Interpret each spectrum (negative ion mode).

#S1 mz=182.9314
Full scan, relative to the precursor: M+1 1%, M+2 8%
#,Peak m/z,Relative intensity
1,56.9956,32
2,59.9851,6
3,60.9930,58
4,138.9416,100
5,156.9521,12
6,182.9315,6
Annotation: Not annotated. Eluted at 16.6 min. Collision energy 40.

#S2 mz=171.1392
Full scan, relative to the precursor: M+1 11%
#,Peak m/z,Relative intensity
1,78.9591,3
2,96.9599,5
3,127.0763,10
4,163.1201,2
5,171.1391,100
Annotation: C10H19O2-; most likely C10H20O2 as [M-H]-. No structure assigned. Estimated probability 0.96. Eluted at 17.3 min. Collision energy 40.
Annotated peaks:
m/z 127.0763 C7H11O2- loss of C3H8
m/z 171.1391 precursor

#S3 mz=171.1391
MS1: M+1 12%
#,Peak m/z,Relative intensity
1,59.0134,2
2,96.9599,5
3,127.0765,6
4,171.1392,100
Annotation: C10H19O2-; most likely C10H20O2 as [M-H]-. No structure assigned. Estimated probability 0.96. Eluted at 16.9 min. Collision energy 40.
Annotated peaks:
m/z 59.0134 C2H3O2-
m/z 127.0765 C7H11O2- loss of C3H8
m/z 171.1392 precursor

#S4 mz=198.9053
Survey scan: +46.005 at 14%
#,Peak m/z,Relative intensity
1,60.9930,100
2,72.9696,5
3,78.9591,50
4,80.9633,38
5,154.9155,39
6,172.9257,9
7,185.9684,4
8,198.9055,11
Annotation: Unknown. Eluted at 16.6 min. Collision energy 40.

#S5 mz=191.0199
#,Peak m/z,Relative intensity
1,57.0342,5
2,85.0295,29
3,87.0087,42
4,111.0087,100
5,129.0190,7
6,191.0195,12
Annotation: C6H8O7, seen as [M-H]-. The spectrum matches Citric acid, C(=O)(O)CC(O)(CC(=O)O)C(=O)O (MSI level 2). Regioisomers cannot be ruled out by MS2. Compound class: Organic acids and derivatives > Carboxylic acids and derivatives. Eluted at 17.3 min. Collision energy 40.
Annotated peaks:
m/z 57.0342 C3H5O-
m/z 85.0295 C4H5O2-
m/z 87.0087 C3H3O3-
m/z 111.0087 C5H3O3- loss of CH4O4
m/z 129.0190 C5H5O4- loss of CH2O3
m/z 191.0195 precursor

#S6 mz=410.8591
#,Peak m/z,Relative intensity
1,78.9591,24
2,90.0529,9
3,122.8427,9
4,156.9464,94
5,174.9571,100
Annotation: No confident match or formula. Eluted at 17.4 min. Collision energy 40.

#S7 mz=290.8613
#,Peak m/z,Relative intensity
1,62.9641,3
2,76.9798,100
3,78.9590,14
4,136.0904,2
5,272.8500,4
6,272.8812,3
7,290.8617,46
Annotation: Unassigned. Eluted at 16.8 min. Collision energy 40.

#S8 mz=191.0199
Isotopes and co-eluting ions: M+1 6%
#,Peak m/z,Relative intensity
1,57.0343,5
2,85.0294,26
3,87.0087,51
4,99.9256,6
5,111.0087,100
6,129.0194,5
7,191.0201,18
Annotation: Level 2: Citric acid | C6H8O7 | [M-H]- | C(=O)(O)CC(O)(CC(=O)O)C(=O)O No standard was run, so an isomer is possible. (Organic acids and derivatives > Carboxylic acids and derivatives). Eluted at 17.2 min. Collision energy 40.
Annotated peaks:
m/z 57.0343 C3H5O-
m/z 85.0294 C4H5O2-
m/z 87.0087 C3H3O3-
m/z 111.0087 C5H3O3- loss of CH4O4
m/z 129.0194 C5H5O4- loss of CH2O3
m/z 191.0201 precursor

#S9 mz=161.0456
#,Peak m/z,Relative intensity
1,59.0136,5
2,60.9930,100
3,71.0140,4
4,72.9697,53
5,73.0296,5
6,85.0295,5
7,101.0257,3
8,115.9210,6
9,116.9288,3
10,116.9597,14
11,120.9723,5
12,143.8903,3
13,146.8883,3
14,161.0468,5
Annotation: Composition C6H9O5-; not identified further. Estimated probability 0.99. Eluted at 17.1 min. Collision energy 40.
Annotated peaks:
m/z 59.0136 C2H3O2-
m/z 60.9930 CHO3-
m/z 71.0140 C3H3O2- loss of C3H6O3
m/z 73.0296 C3H5O2- loss of C3H4O3
m/z 85.0295 C4H5O2- loss of C2H4O3
m/z 161.0468 precursor

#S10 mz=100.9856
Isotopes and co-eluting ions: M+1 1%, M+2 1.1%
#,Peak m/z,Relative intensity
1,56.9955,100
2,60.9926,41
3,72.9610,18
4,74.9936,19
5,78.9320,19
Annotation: Unknown. Eluted at 17.0 min. Collision energy 40.

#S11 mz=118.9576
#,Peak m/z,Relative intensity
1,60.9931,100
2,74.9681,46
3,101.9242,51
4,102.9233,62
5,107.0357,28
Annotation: No annotation. Eluted at 16.7 min. Collision energy 40.

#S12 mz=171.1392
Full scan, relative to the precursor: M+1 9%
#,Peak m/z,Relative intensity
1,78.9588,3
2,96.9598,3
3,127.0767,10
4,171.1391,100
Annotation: Composition C10H19O2-; not identified further. Estimated probability 1.00. Eluted at 16.7 min. Collision energy 40.
Annotated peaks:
m/z 127.0767 C7H11O2- loss of C3H8
m/z 171.1391 precursor

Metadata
Acquired on: Thermo Q Exactive HF-X Orbitrap
Preparation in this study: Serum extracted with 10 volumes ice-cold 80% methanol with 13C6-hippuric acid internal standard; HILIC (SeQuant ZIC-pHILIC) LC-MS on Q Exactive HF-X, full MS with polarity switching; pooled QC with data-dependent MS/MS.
Run type: pooled QC
Method: negative ion data-dependent MS/MS
Sample: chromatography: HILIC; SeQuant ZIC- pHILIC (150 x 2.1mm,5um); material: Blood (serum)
Data set: Aromatic Microbial Metabolite Hippuric Acid Potentiates Pro-Inflammatory Responses in Macrophages through TLR-MyD88 Signaling and Lipid Remodeling - Non-targeted metabolomics of C57BL/6 mice infected with Escherichia coli
